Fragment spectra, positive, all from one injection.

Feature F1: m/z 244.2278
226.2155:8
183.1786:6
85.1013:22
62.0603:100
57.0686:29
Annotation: NAE 12:0, C14H29NO2, [M+H]+; N-acylethanolamine by its class-specific fragments. Observed at 15.8 min.
Annotated peaks: 62.0603 C2H8NO+; 85.1013 C6H13+

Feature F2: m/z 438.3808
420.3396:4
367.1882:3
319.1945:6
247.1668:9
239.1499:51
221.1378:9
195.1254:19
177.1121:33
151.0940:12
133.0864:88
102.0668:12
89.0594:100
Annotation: Ion C23H52NO6+, likely [M+NH4]+ of C23H48O6; structure open. Likely class: Organooxygen compounds. Observed at 17.7 min.
Candidates for C23H48O6 [M+NH4]+, with the chance of each: 2-[2-[2-[2-(2-tridecoxyethoxy)ethoxy]ethoxy]ethoxy]ethanol, CCCCCCCCCCCCCOCCOCCOCCOCCOCCO, p=0.14; CCCCCCCCCCCC(C)OCCOCCOCCOCCOCCO (in silico), p=0.09; CCCCCCCC(CCCCC)OCCOCCOCCOCCOCCO, p=0.03; other, p=0.74
Annotated peaks: 239.1499 C10H23O6+

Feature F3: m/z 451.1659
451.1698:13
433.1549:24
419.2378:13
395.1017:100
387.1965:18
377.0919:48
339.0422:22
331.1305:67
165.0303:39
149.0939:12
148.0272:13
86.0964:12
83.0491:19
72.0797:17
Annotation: Formula only (level 4): C18H20F2N8O4, [M+H]+. Observed at 14.9 min.
Annotated peaks: 83.0491 C5H7O+; 86.0964 C5H12N+; 331.1305 C15H16FN6O2+; 339.0422 C10H5F2N8O4+; 377.0919 C14H11F2N8O3+; 395.1017 C14H13F2N8O4+; 433.1549 C18H19F2N8O3+; 451.1698 C18H21F2N8O4+ precursor

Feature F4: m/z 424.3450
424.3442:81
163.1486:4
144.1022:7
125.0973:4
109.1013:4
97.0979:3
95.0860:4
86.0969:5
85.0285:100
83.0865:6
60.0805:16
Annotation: Composition C25H46NO4+; not identified further. Likely class: Fatty Acyls. Observed at 15.8 min.
Annotated peaks: 60.0805 C3H10N+; 83.0865 C6H11+; 85.0285 C4H5O2+; 86.0969 C5H12N+; 95.0860 C7H11+; 125.0973 C8H13O+; 144.1022 C7H14NO2+; 163.1486 C12H19+; 424.3442 C25H46NO4+ precursor

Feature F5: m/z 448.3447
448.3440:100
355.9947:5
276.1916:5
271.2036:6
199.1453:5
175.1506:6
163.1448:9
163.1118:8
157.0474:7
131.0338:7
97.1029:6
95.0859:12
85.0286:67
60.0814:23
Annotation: Composition C27H46NO4+; not identified further. Observed at 15.8 min.
Annotated peaks: 60.0814 C3H10N+; 85.0286 C4H5O2+; 95.0859 C7H11+; 131.0338 C5H7O4+; 163.1118 C11H15O+; 448.3440 C27H46NO4+ precursor

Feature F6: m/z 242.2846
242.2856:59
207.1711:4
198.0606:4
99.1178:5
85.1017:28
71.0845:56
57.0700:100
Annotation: Composition C16H36N+; not identified further. Likely class: Organonitrogen compounds. Observed at 15.9 min.
Annotated peaks: 57.0700 C4H9+; 85.1017 C6H13+; 99.1178 C7H15+; 242.2856 C16H36N+ precursor

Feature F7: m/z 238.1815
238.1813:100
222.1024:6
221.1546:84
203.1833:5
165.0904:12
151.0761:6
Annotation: Composition C14H24NO2+; not identified further. Observed at 14.8 min.
Annotated peaks: 151.0761 C9H11O2+; 165.0904 C10H13O2+; 221.1546 C14H21O2+; 238.1813 C14H24NO2+ precursor

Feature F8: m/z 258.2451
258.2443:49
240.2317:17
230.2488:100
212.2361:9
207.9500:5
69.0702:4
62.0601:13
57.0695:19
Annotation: Ion C15H32NO2+, likely [M+H]+ of C15H31NO2; structure open. Observed at 16.5 min.
Candidates for C15H31NO2 [M+H]+, with the chance of each: CCCCCCCCCCCCN(C=O)CCO (in silico), p=0.20; other, p=0.80
Annotated peaks: 57.0695 C4H9+; 62.0601 C2H8NO+; 230.2488 C14H32NO+; 240.2317 C15H30NO+; 258.2443 C15H32NO2+ precursor

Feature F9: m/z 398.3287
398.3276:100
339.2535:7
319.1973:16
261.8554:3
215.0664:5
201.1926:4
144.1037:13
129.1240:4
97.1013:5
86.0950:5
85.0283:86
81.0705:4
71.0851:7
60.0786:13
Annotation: Composition C23H44NO4+; not identified further. Likely class: Fatty Acyls. Observed at 15.6 min.
Annotated peaks: 71.0851 C5H11+; 81.0705 C6H9+; 85.0283 C4H5O2+; 97.1013 C7H13+; 339.2535 C20H35O4+; 398.3276 C23H44NO4+ precursor

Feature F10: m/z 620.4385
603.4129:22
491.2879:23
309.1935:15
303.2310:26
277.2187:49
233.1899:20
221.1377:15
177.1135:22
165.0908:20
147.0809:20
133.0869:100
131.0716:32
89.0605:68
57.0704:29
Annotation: Ion C32H62NO10+, likely [M+NH4]+ of C32H58O10; structure open. Observed at 16.6 min.
Candidates for C32H58O10 [M+NH4]+, with the chance of each: Igepal CA, CC(C)(C)CC(C)(C)c1ccc(OCCOCCOCCOCCOCCOCCOCCOCCOCCO)cc1, p=0.48; CCCCCCCCc1ccc(OCCOCCOCCOCCOCCOCCOCCOCCOCCO)cc1, p=0.10; other, p=0.42
Annotated peaks: 57.0704 C4H9+; 89.0605 C4H9O2+; 133.0869 C6H13O3+; 147.0809 C10H11O+; 165.0908 C10H13O2+; 177.1135 C8H17O4+; 221.1377 C10H21O5+; 233.1899 C16H25O+; 303.2310 C20H31O2+; 309.1935 C17H27NO4+•; 491.2879 C24H43O10+; 603.4129 C32H59O10+

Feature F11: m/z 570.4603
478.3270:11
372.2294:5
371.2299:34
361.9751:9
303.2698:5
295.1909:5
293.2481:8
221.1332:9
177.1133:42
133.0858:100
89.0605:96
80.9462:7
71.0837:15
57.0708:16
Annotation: Ion C29H64NO9+, likely [M+NH4]+ of C29H60O9; structure open. Likely class: Organooxygen compounds. Observed at 17.7 min.
Candidates for C29H60O9 [M+NH4]+, with the chance of each: CCCCCCCCCCCC(C)OCCOCCOCCOCCOCCOCCOCCOCCO, p=0.26; CCCCCCCCCCCCCOCCOCCOCCOCCOCCOCCOCCOCCO, p=0.14; CCCCCCCCCCC(CC)OCCOCCOCCOCCOCCOCCOCCOCCO (in silico), p=0.04; CCCCCCC(CCCCCC)OCCOCCOCCOCCOCCOCCOCCOCCO (in silico), p=0.03; other, p=0.53
Annotated peaks: 57.0708 C4H9+; 89.0605 C4H9O2+; 133.0858 C6H13O3+; 177.1133 C8H17O4+; 221.1332 C17H17+; 293.2481 C19H33O2+; 295.1909 C17H27O4+; 303.2698 C21H35O+; 371.2299 C16H35O9+

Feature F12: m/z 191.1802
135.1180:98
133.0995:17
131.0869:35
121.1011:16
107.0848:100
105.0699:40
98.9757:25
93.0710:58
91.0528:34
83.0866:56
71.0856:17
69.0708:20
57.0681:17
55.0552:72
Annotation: Composition C14H23+; not identified further. Observed at 14.7 min.
Annotated peaks: 55.0552 C4H7+; 69.0708 C5H9+; 71.0856 C5H11+; 83.0866 C6H11+; 93.0710 C7H9+; 105.0699 C8H9+; 107.0848 C8H11+; 121.1011 C9H13+; 135.1180 C10H15+

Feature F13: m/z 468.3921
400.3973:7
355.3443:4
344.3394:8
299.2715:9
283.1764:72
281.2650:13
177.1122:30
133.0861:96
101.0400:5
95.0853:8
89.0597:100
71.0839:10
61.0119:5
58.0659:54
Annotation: Composition C24H54NO7+; not identified further. Likely class: Organooxygen compounds. Observed at 17.3 min.
Annotated peaks: 95.0853 C7H11+; 283.1764 C12H27O7+

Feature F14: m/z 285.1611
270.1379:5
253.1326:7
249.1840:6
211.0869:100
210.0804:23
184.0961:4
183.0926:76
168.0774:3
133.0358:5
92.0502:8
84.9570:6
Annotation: Composition C17H21N2O2+; not identified further. Observed at 14.6 min.
Annotated peaks: 92.0502 C6H6N+; 183.0926 C12H11N2+; 210.0804 C13H10N2O+•; 211.0869 C13H11N2O+; 253.1326 C16H17N2O+

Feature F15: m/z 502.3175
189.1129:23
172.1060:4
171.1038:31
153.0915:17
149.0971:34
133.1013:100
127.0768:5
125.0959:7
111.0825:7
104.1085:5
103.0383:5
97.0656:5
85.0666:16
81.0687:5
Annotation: Composition C29H44NO6+; not identified further. Likely class: Benzene and substituted derivatives. Observed at 17.1 min.
Annotated peaks: 97.0656 C6H9O+; 103.0383 C4H7O3+; 125.0959 C8H13O+; 133.1013 C10H13+; 149.0971 C10H13O+; 153.0915 C9H13O2+; 171.1038 C12H13N+•; 189.1129 C9H17O4+

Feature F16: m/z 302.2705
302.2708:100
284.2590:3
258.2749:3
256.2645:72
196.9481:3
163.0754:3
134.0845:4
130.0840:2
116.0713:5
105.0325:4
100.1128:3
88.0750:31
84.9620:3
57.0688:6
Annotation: Ion C17H36NO3+, likely [M+H]+ of C17H35NO3; structure open. Likely class: Carboxylic acids and derivatives. Observed at 15.0 min.
Annotated peaks: 88.0750 C4H10NO+; 100.1128 C6H14N+; 116.0713 C5H10NO2+; 256.2645 C16H34NO+; 284.2590 C17H34NO2+; 302.2708 C17H36NO3+ precursor

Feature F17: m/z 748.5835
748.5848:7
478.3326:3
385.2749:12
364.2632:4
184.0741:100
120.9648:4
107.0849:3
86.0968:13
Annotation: [M+H]+ of PC 33:0, C41H82NO8P (rule-based lipid annotation). Observed at 16.4 min.
Annotated peaks: 86.0968 C5H12N+; 184.0741 C5H15NO4P+; 385.2749 C25H37O3+; 748.5848 C41H83NO8P+ precursor

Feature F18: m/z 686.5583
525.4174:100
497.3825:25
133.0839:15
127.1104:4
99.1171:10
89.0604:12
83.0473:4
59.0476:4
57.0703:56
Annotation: Ion C39H76NO8+, likely [M+NH4]+ of C39H72O8; structure open. Observed at 17.7 min.
Candidates for C39H72O8 [M+NH4]+, with the chance of each: CCCCCCCCCC(=O)OCC(COC(=O)C(CC)CCCC)(COC(=O)C(CC)CCCC)COC(=O)C(CC)CCCC (in silico), p=0.13; other, p=0.87
Annotated peaks: 57.0703 C4H9+; 99.1171 C7H15+; 497.3825 C29H53O6+; 525.4174 C31H57O6+

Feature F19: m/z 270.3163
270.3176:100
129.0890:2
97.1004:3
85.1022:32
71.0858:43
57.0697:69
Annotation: Composition C18H40N+; not identified further. Likely class: Organonitrogen compounds. Observed at 16.5 min.
Annotated peaks: 57.0697 C4H9+; 71.0858 C5H11+; 85.1022 C6H13+; 270.3176 C18H40N+ precursor

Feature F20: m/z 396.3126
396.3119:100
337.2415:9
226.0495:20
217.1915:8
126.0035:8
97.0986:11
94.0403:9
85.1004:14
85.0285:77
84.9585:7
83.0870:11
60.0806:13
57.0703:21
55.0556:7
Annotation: Composition C23H42NO4+; not identified further. Likely class: Fatty Acyls. Observed at 15.1 min.
Annotated peaks: 57.0703 C4H9+; 60.0806 C3H10N+; 85.0285 C4H5O2+; 85.1004 C6H13+; 396.3119 C23H42NO4+ precursor

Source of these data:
Organism or sample type: Mus musculus
MS platform: 6545 Q-TOF LC/MS
Run details: health: healthy; treatment: untreated control; latitude and longitude as deposited: 40.00 N, 83.02 W; extract: chloroform-methanol-water (1:3:1); material: bronchoalveolar lavage fluid
Study: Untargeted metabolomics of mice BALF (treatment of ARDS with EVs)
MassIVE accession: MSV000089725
